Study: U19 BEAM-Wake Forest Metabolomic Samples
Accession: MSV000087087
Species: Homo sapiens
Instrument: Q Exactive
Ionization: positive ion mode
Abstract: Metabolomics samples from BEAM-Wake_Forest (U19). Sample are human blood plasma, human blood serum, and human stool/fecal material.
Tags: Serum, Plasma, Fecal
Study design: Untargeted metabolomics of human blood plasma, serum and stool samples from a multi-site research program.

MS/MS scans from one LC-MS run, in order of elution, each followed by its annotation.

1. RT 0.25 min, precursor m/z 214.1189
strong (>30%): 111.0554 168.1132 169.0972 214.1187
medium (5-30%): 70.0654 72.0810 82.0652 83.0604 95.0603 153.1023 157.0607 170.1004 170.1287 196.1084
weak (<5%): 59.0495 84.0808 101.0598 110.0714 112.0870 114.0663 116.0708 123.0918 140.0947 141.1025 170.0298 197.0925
Ion C9H16N3O3+, likely [M+H]+ of C9H15N3O3; structure open. Likely class: Carboxylic acids and derivatives.
Possible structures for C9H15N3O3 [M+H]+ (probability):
- 2-amino-3-[1-(2-hydroxypropyl)imidazol-4-yl]propanoic acid, CC(O)Cn1cnc(CC(N)C(=O)O)c1 (14%)
- 2-amino-3-[3-(2-hydroxypropyl)imidazol-4-yl]propanoic acid, CC(O)Cn1cncc1CC(N)C(=O)O (4%)
- none of these (82%)
Peak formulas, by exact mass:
- m/z 70.0654 C4H8N+
- m/z 72.0810 C4H10N+
- m/z 82.0652 C5H8N+
- m/z 83.0604 C4H7N2+
- m/z 95.0603 C5H7N2+
- m/z 110.0714 C5H8N3+
- m/z 111.0554 C5H7N2O+
- m/z 123.0918 C7H11N2+ loss of C2H5NO3
- m/z 153.1023 C8H13N2O+ loss of CH3NO2
- m/z 157.0607 C6H9N2O3+ loss of C3H7N
- m/z 168.1132 C8H14N3O+ loss of CH2O2
- m/z 169.0972 C8H13N2O2+ loss of CH3NO
- m/z 170.1287 C8H16N3O+ loss of CO2
- m/z 196.1084 C9H14N3O2+ loss of H2O
- m/z 214.1187 C9H16N3O3+ precursor

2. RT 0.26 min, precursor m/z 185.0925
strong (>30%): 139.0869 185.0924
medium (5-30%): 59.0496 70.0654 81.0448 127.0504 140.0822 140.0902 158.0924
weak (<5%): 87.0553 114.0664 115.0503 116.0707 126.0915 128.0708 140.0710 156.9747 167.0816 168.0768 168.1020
The ion is C8H13N2O3+.
Peak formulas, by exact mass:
- m/z 59.0496 C3H7O+
- m/z 70.0654 C4H8N+
- m/z 81.0448 C4H5N2+
- m/z 87.0553 C3H7N2O+ loss of C5H6O2
- m/z 115.0503 C4H7N2O2+ loss of C4H6O
- m/z 127.0504 C5H7N2O2+ loss of C3H6O
- m/z 128.0708 C6H10NO2+ loss of C2H3NO
- m/z 139.0869 C7H11N2O+ loss of CH2O2
- m/z 185.0924 C8H13N2O3+ precursor

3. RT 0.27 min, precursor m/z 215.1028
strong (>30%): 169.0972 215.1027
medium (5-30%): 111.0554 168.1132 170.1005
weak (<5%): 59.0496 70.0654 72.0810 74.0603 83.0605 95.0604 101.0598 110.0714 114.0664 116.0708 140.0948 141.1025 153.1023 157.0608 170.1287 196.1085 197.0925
Ion C9H15N2O4+, likely [M+H]+ of C9H14N2O4; structure open.
Peak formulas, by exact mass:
- m/z 59.0496 C3H7O+
- m/z 70.0654 C4H8N+
- m/z 83.0605 C4H7N2+
- m/z 95.0604 C5H7N2+
- m/z 111.0554 C5H7N2O+
- m/z 153.1023 C8H13N2O+ loss of CH2O3
- m/z 157.0608 C6H9N2O3+ loss of C3H6O
- m/z 169.0972 C8H13N2O2+ loss of CH2O2
- m/z 215.1027 C9H15N2O4+ precursor

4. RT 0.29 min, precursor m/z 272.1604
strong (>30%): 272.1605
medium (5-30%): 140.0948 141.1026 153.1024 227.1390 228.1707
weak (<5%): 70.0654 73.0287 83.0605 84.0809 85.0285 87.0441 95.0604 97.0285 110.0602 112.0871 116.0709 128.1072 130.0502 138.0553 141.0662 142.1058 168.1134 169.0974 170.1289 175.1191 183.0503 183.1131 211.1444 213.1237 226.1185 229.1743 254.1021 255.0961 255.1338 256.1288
The ion is C12H22N3O4+. Likely class: Carboxylic acids and derivatives.
Peak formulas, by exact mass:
- m/z 70.0654 C4H8N+
- m/z 73.0287 C3H5O2+
- m/z 83.0605 C4H7N2+
- m/z 84.0809 C5H10N+
- m/z 85.0285 C4H5O2+
- m/z 87.0441 C4H7O2+
- m/z 95.0604 C5H7N2+
- m/z 97.0285 C5H5O2+
- m/z 110.0602 C6H8NO+
- m/z 112.0871 C5H10N3+
- m/z 116.0709 C5H10NO2+
- m/z 128.1072 C7H14NO+
- m/z 130.0502 C5H8NO3+
- m/z 138.0553 C7H8NO2+
- m/z 141.0662 C6H9N2O2+
- m/z 141.1026 C7H13N2O+
- m/z 153.1024 C8H13N2O+
- m/z 168.1134 C8H14N3O+
- m/z 169.0974 C8H13N2O2+
- m/z 170.1289 C8H16N3O+
- m/z 183.1131 C9H15N2O2+ loss of C3H7NO2
- m/z 211.1444 C11H19N2O2+ loss of CH3NO2
- m/z 213.1237 C10H17N2O3+ loss of C2H5NO
- m/z 226.1185 C10H16N3O3+ loss of C2H6O
- m/z 227.1390 C11H19N2O3+ loss of CH3NO
- m/z 228.1707 C11H22N3O2+ loss of CO2
- m/z 255.1338 C12H19N2O4+ loss of NH3
- m/z 256.1288 C11H18N3O4+ loss of CH4
- m/z 272.1605 C12H22N3O4+ precursor

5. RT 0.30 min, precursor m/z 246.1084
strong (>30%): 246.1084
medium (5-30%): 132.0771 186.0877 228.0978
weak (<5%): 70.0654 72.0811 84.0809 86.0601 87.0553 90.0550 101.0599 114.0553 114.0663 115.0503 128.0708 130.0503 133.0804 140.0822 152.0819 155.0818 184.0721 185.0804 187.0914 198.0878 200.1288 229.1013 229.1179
The ion is C9H16N3O5+.
Peak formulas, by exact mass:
- m/z 84.0809 C5H10N+
- m/z 90.0550 C3H8NO2+
- m/z 114.0663 C4H8N3O+
- m/z 132.0771 C4H10N3O2+
- m/z 140.0822 C6H10N3O+
- m/z 152.0819 C7H10N3O+ loss of C2H6O4
- m/z 184.0721 C7H10N3O3+ loss of C2H6O2
- m/z 186.0877 C7H12N3O3+ loss of C2H4O2
- m/z 198.0878 C8H12N3O3+ loss of CH4O2
- m/z 228.0978 C9H14N3O4+ loss of H2O
- m/z 246.1084 C9H16N3O5+ precursor
